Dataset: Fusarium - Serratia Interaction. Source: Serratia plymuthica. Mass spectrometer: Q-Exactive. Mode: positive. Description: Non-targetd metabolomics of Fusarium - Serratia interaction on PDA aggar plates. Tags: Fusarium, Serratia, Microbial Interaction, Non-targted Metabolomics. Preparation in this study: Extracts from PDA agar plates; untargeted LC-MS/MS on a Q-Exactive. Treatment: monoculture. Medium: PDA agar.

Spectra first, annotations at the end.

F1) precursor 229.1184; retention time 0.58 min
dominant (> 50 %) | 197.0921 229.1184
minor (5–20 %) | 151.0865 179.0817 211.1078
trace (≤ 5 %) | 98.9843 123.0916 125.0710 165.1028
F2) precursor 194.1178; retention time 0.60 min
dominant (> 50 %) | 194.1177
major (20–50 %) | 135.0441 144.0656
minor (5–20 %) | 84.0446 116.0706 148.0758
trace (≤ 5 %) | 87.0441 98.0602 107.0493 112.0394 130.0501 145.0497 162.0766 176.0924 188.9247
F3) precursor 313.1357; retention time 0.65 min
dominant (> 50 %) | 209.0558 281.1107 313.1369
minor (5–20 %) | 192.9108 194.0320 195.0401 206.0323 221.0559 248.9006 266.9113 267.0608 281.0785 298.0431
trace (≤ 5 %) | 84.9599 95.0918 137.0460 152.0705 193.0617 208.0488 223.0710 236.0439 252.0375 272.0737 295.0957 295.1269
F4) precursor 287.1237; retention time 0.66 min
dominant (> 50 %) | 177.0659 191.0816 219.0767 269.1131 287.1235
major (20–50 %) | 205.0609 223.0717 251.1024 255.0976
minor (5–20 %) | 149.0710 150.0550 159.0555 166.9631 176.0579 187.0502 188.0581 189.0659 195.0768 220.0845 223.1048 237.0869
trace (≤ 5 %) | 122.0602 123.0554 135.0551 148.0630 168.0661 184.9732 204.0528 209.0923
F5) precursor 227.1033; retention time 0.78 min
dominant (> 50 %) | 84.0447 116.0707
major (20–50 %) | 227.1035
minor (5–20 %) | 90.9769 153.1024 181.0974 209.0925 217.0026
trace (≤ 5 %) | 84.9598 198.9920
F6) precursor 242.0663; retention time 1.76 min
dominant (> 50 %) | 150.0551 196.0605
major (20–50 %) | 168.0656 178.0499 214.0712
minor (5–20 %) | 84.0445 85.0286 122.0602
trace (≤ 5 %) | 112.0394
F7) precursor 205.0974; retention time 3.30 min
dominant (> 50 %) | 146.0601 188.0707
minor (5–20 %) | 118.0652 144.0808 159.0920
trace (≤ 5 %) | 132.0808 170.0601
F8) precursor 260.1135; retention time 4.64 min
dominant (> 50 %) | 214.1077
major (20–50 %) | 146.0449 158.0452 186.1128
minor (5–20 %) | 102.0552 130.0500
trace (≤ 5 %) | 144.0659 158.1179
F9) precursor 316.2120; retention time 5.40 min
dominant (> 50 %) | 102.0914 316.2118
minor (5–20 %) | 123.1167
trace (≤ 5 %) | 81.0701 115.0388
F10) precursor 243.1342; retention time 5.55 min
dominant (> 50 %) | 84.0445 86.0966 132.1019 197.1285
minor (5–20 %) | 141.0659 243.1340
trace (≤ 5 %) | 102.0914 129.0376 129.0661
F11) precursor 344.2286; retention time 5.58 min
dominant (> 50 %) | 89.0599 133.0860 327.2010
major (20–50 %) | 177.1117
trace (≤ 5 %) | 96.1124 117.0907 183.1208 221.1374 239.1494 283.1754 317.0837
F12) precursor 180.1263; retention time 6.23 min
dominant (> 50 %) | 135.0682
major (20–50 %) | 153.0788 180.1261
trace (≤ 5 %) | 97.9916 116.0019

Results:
F1 (229.1184): Likely formula C10H16N2O4 ([M+H]+, ion C10H17N2O4+).
Annotated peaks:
  123.0916 = C7H11N2+
  151.0865 = C8H11N2O+
  179.0817 = C9H11N2O2+
  197.0921 = C9H13N2O3+
  211.1078 = C10H15N2O3+
  229.1184 = precursor
F2 (194.1178): Ion formula C11H16NO2+; adduct and structure open.
Possible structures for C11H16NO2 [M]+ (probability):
  (4-carboxyphenyl)methyl-trimethylazanium, C[N+](C)(C)Cc1ccc(C(=O)O)cc1, p=34%
  none of these, p=66%
Annotated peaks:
  84.0446 = C4H6NO+
  87.0441 = C4H7O2+
  107.0493 = C7H7O+
  116.0706 = C5H10NO2+
  135.0441 = C8H7O2+
  148.0758 = C9H10NO+
  194.1177 = precursor
F3 (313.1357): Unknown.
F4 (287.1237): Likely formula C12H18N2O6 ([M+H]+, ion C12H19N2O6+).
Annotated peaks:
  122.0602 = C7H8NO+
  149.0710 = C8H9N2O+
  150.0550 = C8H8NO2+
  159.0555 = C9H7N2O+
  168.0661 = C8H10NO3+
  177.0659 = C9H9N2O2+
  187.0502 = C10H7N2O2+
  188.0581 = C10H8N2O2+•
  189.0659 = C10H9N2O2+
  191.0816 = C10H11N2O2+
  195.0768 = C9H11N2O3+
  205.0609 = C10H9N2O3+
  209.0923 = C10H13N2O3+
  219.0767 = C11H11N2O3+
  220.0845 = C11H12N2O3+•
  223.0717 = C10H11N2O4+
  237.0869 = C11H13N2O4+
  251.1024 = C12H15N2O4+
  255.0976 = C11H15N2O5+
  269.1131 = C12H17N2O5+
  287.1235 = precursor
F5 (227.1033): Likely formula C10H14N2O4 ([M+H]+, ion C10H15N2O4+). Likely class: Carboxylic acids and derivatives.
Possible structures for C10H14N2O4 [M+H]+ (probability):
  PyroGlu-Pro, O=C1CCC(C(=O)N2CCCC2C(=O)O)N1, p=26%
  CC1=NC(C(=O)N2CCCC2C(=O)O)CO1, p=5%
  Cyclo(Pro-Glu), O=C(O)CCC1NC(=O)C2CCCN2C1=O, p=3%
  none of these, p=66%
Annotated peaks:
  84.0447 = C4H6NO+
  116.0707 = C5H10NO2+
  153.1024 = C8H13N2O+
  181.0974 = C9H13N2O2+
  209.0925 = C10H13N2O3+
  227.1035 = precursor
F6 (242.0663): Ion formula C10H12NO6+; adduct and structure open. Likely class: Carboxylic acids and derivatives.
Possible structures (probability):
  O=C(O)CCC(C(=O)O)N1C(=O)CCC1C(=O)O as [M+H-H2O]+ (in silico), p=16%
  2-(4-carboxy-2-oxopyrrolidin-1-yl)pentanedioic acid, O=C(O)CCC(C(=O)O)N1CC(C(=O)O)CC1=O as [M+H-H2O]+, p=5%
  2-(3-methyl-2,5-dioxopyrrol-1-yl)pentanedioic acid, CC1=CC(=O)N(C(CCC(=O)O)C(=O)O)C1=O as [M+H]+, p=4%
  none of these, p=75%
Annotated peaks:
  84.0445 = C4H6NO+
  85.0286 = C4H5O2+
  112.0394 = C5H6NO2+
  122.0602 = C7H8NO+
  150.0551 = C8H8NO2+
  168.0656 = C8H10NO3+
  178.0499 = C9H8NO3+
  196.0605 = C9H10NO4+
  214.0712 = C9H12NO5+
F7 (205.0974): C11H12N2O2, seen as [M+H]+. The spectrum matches Tryptophan, NC(Cc1c[nH]c2ccccc12)C(=O)O (MSI level 2). Ambiguous: O=C(O)CNCc1c[nH]c2ccccc12 fits too. Compound class: Organoheterocyclic compounds > Indoles and derivatives.
Annotated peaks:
  118.0652 = C8H8N+
  132.0808 = C9H10N+
  144.0808 = C10H10N+
  146.0601 = C9H8NO+
  159.0920 = C10H11N2+
  170.0601 = C11H8NO+
  188.0707 = C11H10NO2+
F8 (260.1135): Likely formula C11H17NO6 ([M+H]+, ion C11H18NO6+). Likely class: Carboxylic acids and derivatives.
Possible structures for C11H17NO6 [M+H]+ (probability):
  CC(C)CC(C(=O)O)N1C(=O)COCC1C(=O)O (in silico), p=6%
  COC(=O)C1OC1C(=O)NC(CC(C)C)C(=O)O, p=4%
  none of these, p=90%
Annotated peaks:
  102.0552 = C4H8NO2+
  130.0500 = C5H8NO3+
  146.0449 = C5H8NO4+
  158.0452 = C6H8NO4+
  186.1128 = C9H16NO3+
  214.1077 = C10H16NO4+
F9 (316.2120): Likely formula C16H29NO5 ([M+H]+, ion C16H30NO5+). Likely class: Fatty Acyls.
Possible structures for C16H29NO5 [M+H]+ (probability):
  COC(=O)CCC(=O)OCCN1C(C)(C)CC(O)CC1(C)C, p=11%
  CC1(C)CC(OC(=O)CCCC(=O)O)CC(C)(C)N1CCO (in silico), p=3%
  COC(=O)CCC(=O)OC1CC(C)(C)N(CCO)C(C)(C)C1 (in silico), p=3%
  none of these, p=83%
Annotated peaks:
  81.0701 = C6H9+
  102.0914 = C5H12NO+
  123.1167 = C9H15+
  316.2118 = precursor
F10 (243.1342): Likely formula C11H18N2O4 ([M+H]+, ion C11H19N2O4+). Likely class: Carboxylic acids and derivatives.
Possible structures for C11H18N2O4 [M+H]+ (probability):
  3-(5-butan-2-yl-3,6-dioxopiperazin-2-yl)propanoic acid, CCC(C)C1NC(=O)C(CCC(=O)O)NC1=O, p=7%
  PyroglutamylIsoleucine, CCC(C)C(NC(=O)C1CCC(=O)N1)C(=O)O, p=6%
  Pyroglutamylleucine, CC(C)CC(NC(=O)C1CCC(=O)N1)C(=O)O, p=5%
  none of these, p=82%
Annotated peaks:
  84.0445 = C4H6NO+
  86.0966 = C5H12N+
  102.0914 = C5H12NO+
  132.1019 = C6H14NO2+
  141.0659 = C6H9N2O2+
  197.1285 = C10H17N2O2+
  243.1340 = precursor
F11 (344.2286): C14H30O8, seen as [M+NH4]+; assigned to heptaethylene glycol, OCCOCCOCCOCCOCCOCCOCCO. Likely class: Organooxygen compounds.
Possible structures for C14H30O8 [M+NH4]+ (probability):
  heptaethylene glycol, OCCOCCOCCOCCOCCOCCOCCO, p=96%
  none of these, p=4%
Annotated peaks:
  89.0599 = C4H9O2+ from *CCOCCO
  133.0860 = C6H13O3+ from *CCOCCOCCO
  177.1117 = C8H17O4+ from *CCOCCOCCOCCO
  283.1754 = C12H27O7+ from *OCCOCCOCCOCCOCCOCCO
  327.2010 = C14H31O8+
F12 (180.1263): C6H18N3OP, seen as [M+H]+; assigned to Hexamethylphosphoramide, CN(C)P(=O)(N(C)C)N(C)C. Likely class: Organic phosphoric acids and derivatives.
Possible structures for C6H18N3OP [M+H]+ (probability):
  Hexamethylphosphoramide, CN(C)P(=O)(N(C)C)N(C)C, p=94%
  none of these, p=6%
Annotated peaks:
  135.0682 = C4H12N2OP+
  180.1261 = precursor
